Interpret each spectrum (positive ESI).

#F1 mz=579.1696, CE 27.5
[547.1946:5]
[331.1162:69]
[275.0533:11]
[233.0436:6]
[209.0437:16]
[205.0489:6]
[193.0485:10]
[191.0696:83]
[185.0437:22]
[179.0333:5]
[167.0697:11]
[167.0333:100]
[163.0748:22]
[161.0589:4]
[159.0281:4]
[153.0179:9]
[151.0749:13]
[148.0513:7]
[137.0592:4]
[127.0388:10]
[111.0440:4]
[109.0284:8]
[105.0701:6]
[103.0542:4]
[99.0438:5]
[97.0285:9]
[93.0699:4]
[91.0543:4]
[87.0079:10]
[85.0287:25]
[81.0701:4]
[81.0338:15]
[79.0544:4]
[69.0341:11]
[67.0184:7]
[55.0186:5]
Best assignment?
Ion C27H31O14+, likely [M+H]+ of C27H30O14; structure open. (p = 0.99).
Assigned peaks: 55.0186 = C3H3O+; 67.0184 = C4H3O+; 69.0341 = C4H5O+; 79.0544 = C6H7+; 81.0338 = C5H5O+; 85.0287 = C4H5O2+; 87.0079 = C3H3O3+; 97.0285 = C5H5O2+; 99.0438 = C5H7O2+; 103.0542 = C8H7+; 105.0701 = C8H9+; 109.0284 = C6H5O2+; 127.0388 = C6H7O3+; 151.0749 = C9H11O2+; 153.0179 = C7H5O4+; 159.0281 = C6H7O5+; 163.0748 = C10H11O2+; 167.0333 = C8H7O4+; 167.0697 = C9H11O3+; 179.0333 = C9H7O4+; 185.0437 = C8H9O5+; 191.0696 = C11H11O3+; 193.0485 = C10H9O4+; 205.0489 = C11H9O4+; 209.0437 = C10H9O5+; 233.0436 = C12H9O5+; 331.1162 = C18H19O6+

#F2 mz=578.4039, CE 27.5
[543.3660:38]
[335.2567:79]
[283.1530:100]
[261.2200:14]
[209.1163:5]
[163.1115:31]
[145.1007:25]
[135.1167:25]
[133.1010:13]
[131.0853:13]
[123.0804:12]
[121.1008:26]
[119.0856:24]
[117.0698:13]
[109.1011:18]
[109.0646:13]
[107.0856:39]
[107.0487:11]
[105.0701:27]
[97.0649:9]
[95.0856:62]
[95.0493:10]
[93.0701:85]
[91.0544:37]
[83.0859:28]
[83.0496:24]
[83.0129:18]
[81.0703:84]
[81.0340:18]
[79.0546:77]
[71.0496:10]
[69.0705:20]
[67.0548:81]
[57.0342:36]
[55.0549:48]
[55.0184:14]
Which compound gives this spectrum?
Ion C33H56NO7+, likely [M+NH4]+ of C33H52O7; structure open. (p = 0.96).
Assigned peaks: 55.0184 = C3H3O+; 55.0549 = C4H7+; 57.0342 = C3H5O+; 67.0548 = C5H7+; 69.0705 = C5H9+; 71.0496 = C4H7O+; 79.0546 = C6H7+; 81.0340 = C5H5O+; 81.0703 = C6H9+; 83.0129 = C4H3O2+; 83.0496 = C5H7O+; 83.0859 = C6H11+; 91.0544 = C7H7+; 93.0701 = C7H9+; 95.0493 = C6H7O+; 95.0856 = C7H11+; 97.0649 = C6H9O+; 105.0701 = C8H9+; 107.0487 = C7H7O+; 107.0856 = C8H11+; 109.0646 = C7H9O+; 109.1011 = C8H13+; 117.0698 = C9H9+; 119.0856 = C9H11+; 121.1008 = C9H13+; 123.0804 = C8H11O+; 131.0853 = C10H11+; 133.1010 = C10H13+; 135.1167 = C10H15+; 145.1007 = C11H13+; 163.1115 = C11H15O+; 209.1163 = C12H17O3+; 283.1530 = C15H23O5+; 335.2567 = C21H35O3+; 543.3660 = C33H51O6+ loss of H2O + NH3

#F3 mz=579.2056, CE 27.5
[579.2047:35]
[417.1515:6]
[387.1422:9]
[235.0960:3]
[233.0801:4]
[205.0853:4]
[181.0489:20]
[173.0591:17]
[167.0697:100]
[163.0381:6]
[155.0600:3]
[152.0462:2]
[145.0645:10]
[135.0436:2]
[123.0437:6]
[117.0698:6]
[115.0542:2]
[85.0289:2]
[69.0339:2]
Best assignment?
Ion formula C28H35O13+; adduct and structure open. Likely class: Lignan glycosides. (p = 1.00).
Structure candidates for C28H36O14 [M+H-H2O]+, most likely first: 0.15 COc1cc(C2OCC3(OC4OC(CO)C(O)C(O)C4O)C(c4cc(OC)c(O)c(OC)c4)OCC23)cc(OC)c1O; 0.85 something else
Assigned peaks: 117.0698 = C9H9+; 123.0437 = C7H7O2+; 145.0645 = C10H9O+; 163.0381 = C9H7O3+; 167.0697 = C9H11O3+; 173.0591 = C11H9O2+; 181.0489 = C9H9O4+; 205.0853 = C12H13O3+; 387.1422 = C21H23O7+; 579.2047 = C28H35O13+ (precursor)

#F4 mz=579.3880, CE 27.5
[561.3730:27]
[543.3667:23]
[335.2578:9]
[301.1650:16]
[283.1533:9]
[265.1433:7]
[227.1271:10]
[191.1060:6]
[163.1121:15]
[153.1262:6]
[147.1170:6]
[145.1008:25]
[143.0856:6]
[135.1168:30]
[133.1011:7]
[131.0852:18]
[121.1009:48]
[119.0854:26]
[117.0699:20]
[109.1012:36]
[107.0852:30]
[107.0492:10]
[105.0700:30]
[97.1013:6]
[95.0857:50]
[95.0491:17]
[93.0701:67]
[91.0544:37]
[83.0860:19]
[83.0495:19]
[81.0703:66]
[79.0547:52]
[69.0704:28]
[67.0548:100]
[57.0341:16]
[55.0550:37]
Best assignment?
Ion formula C33H55O8+; adduct and structure open. (p = 0.97).
Assigned peaks: 55.0550 = C4H7+; 57.0341 = C3H5O+; 67.0548 = C5H7+; 69.0704 = C5H9+; 79.0547 = C6H7+; 81.0703 = C6H9+; 83.0495 = C5H7O+; 83.0860 = C6H11+; 91.0544 = C7H7+; 93.0701 = C7H9+; 95.0491 = C6H7O+; 95.0857 = C7H11+; 97.1013 = C7H13+; 105.0700 = C8H9+; 107.0492 = C7H7O+; 107.0852 = C8H11+; 109.1012 = C8H13+; 117.0699 = C9H9+; 119.0854 = C9H11+; 121.1009 = C9H13+; 131.0852 = C10H11+; 133.1011 = C10H13+; 135.1168 = C10H15+; 143.0856 = C11H11+; 145.1008 = C11H13+; 147.1170 = C11H15+; 163.1121 = C11H15O+; 191.1060 = C12H15O2+; 227.1271 = C12H19O4+; 265.1433 = C15H21O4+; 283.1533 = C15H23O5+; 301.1650 = C15H25O6+; 335.2578 = C21H35O3+; 543.3667 = C33H51O6+ loss of 2 H2O

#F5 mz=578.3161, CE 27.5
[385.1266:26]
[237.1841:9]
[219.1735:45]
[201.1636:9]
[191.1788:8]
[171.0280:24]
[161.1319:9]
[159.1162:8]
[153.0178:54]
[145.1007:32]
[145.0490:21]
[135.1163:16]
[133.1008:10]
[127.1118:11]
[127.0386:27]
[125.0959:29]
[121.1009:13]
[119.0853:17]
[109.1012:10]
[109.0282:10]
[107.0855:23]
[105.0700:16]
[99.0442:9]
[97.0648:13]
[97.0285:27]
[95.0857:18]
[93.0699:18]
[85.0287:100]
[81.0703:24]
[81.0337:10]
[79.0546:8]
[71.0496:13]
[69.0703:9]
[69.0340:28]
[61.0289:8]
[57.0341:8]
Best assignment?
Ion C27H48NO12+, likely [M+NH4]+ of C27H44O12; structure open. (p = 1.00).
Assigned peaks: 57.0341 = C3H5O+; 61.0289 = C2H5O2+; 69.0340 = C4H5O+; 69.0703 = C5H9+; 71.0496 = C4H7O+; 79.0546 = C6H7+; 81.0337 = C5H5O+; 81.0703 = C6H9+; 85.0287 = C4H5O2+; 93.0699 = C7H9+; 95.0857 = C7H11+; 97.0285 = C5H5O2+; 97.0648 = C6H9O+; 99.0442 = C5H7O2+; 105.0700 = C8H9+; 107.0855 = C8H11+; 109.0282 = C6H5O2+; 109.1012 = C8H13+; 119.0853 = C9H11+; 121.1009 = C9H13+; 125.0959 = C8H13O+; 127.0386 = C6H7O3+; 127.1118 = C8H15O+; 133.1008 = C10H13+; 135.1163 = C10H15+; 145.0490 = C6H9O4+; 145.1007 = C11H13+; 153.0178 = C7H5O4+; 159.1162 = C12H15+; 161.1319 = C12H17+; 171.0280 = C7H7O5+; 191.1788 = C14H23+; 201.1636 = C15H21+; 219.1735 = C15H23O+; 237.1841 = C15H25O2+

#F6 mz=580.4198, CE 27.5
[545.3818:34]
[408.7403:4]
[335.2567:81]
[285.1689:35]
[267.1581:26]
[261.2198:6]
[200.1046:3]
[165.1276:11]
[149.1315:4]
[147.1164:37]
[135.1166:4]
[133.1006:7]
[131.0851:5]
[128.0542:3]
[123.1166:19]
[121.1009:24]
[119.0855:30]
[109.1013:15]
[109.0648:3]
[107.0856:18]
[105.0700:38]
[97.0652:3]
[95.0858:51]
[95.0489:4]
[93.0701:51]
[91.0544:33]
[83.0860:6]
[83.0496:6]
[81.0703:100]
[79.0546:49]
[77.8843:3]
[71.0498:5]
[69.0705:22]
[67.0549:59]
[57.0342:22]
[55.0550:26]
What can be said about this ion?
Ion C33H58NO7+, likely [M+NH4]+ of C33H54O7; structure open. (p = 0.99).
Assigned peaks: 55.0550 = C4H7+; 57.0342 = C3H5O+; 67.0549 = C5H7+; 69.0705 = C5H9+; 71.0498 = C4H7O+; 79.0546 = C6H7+; 81.0703 = C6H9+; 83.0496 = C5H7O+; 83.0860 = C6H11+; 91.0544 = C7H7+; 93.0701 = C7H9+; 95.0858 = C7H11+; 105.0700 = C8H9+; 107.0856 = C8H11+; 109.1013 = C8H13+; 119.0855 = C9H11+; 121.1009 = C9H13+; 123.1166 = C9H15+; 131.0851 = C10H11+; 133.1006 = C10H13+; 147.1164 = C11H15+; 149.1315 = C11H17+; 165.1276 = C11H17O+; 267.1581 = C15H23O4+; 285.1689 = C15H25O5+; 335.2567 = C21H35O3+; 545.3818 = C33H53O6+ loss of H2O + NH3

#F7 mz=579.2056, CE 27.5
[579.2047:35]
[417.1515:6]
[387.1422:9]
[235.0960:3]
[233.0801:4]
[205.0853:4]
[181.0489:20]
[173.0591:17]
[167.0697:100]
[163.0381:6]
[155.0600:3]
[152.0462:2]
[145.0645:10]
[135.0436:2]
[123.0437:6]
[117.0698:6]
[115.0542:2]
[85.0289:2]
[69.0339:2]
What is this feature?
Ion formula C28H35O13+; adduct and structure open. Likely class: Lignan glycosides. (p = 1.00).
Structure candidates for C28H36O14 [M+H-H2O]+, most likely first: 0.15 COc1cc(C2OCC3(OC4OC(CO)C(O)C(O)C4O)C(c4cc(OC)c(O)c(OC)c4)OCC23)cc(OC)c1O; 0.85 something else
Assigned peaks: 117.0698 = C9H9+; 123.0437 = C7H7O2+; 145.0645 = C10H9O+; 163.0381 = C9H7O3+; 167.0697 = C9H11O3+; 173.0591 = C11H9O2+; 181.0489 = C9H9O4+; 205.0853 = C12H13O3+; 387.1422 = C21H23O7+; 579.2047 = C28H35O13+ (precursor)

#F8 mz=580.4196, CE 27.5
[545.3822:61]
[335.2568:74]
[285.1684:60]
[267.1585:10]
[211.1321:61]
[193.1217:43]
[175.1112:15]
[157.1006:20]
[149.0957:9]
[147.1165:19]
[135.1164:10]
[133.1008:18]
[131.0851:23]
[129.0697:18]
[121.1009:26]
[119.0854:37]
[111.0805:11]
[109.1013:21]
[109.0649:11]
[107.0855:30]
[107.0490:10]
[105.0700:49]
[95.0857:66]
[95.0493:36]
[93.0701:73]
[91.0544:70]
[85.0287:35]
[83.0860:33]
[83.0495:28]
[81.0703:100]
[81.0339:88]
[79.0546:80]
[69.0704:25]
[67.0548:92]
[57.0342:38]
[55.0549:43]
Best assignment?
Ion C33H58NO7+, likely [M+NH4]+ of C33H54O7; structure open. (p = 0.99).
Assigned peaks: 55.0549 = C4H7+; 57.0342 = C3H5O+; 67.0548 = C5H7+; 69.0704 = C5H9+; 79.0546 = C6H7+; 81.0339 = C5H5O+; 81.0703 = C6H9+; 83.0495 = C5H7O+; 83.0860 = C6H11+; 85.0287 = C4H5O2+; 91.0544 = C7H7+; 93.0701 = C7H9+; 95.0493 = C6H7O+; 95.0857 = C7H11+; 105.0700 = C8H9+; 107.0490 = C7H7O+; 107.0855 = C8H11+; 109.0649 = C7H9O+; 109.1013 = C8H13+; 111.0805 = C7H11O+; 119.0854 = C9H11+; 121.1009 = C9H13+; 129.0697 = C10H9+; 131.0851 = C10H11+; 133.1008 = C10H13+; 135.1164 = C10H15+; 147.1165 = C11H15+; 149.0957 = C10H13O+; 157.1006 = C12H13+; 175.1112 = C12H15O+; 193.1217 = C12H17O2+; 211.1321 = C12H19O3+; 267.1585 = C15H23O4+; 285.1684 = C15H25O5+; 335.2568 = C21H35O3+; 545.3822 = C33H53O6+ loss of H2O + NH3

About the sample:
Study organism: Nerium oleander
Mass spectrometer: Q Exactive
Project: Reference metabolome of Nerium oleander, several tissues, redundant spectra removed
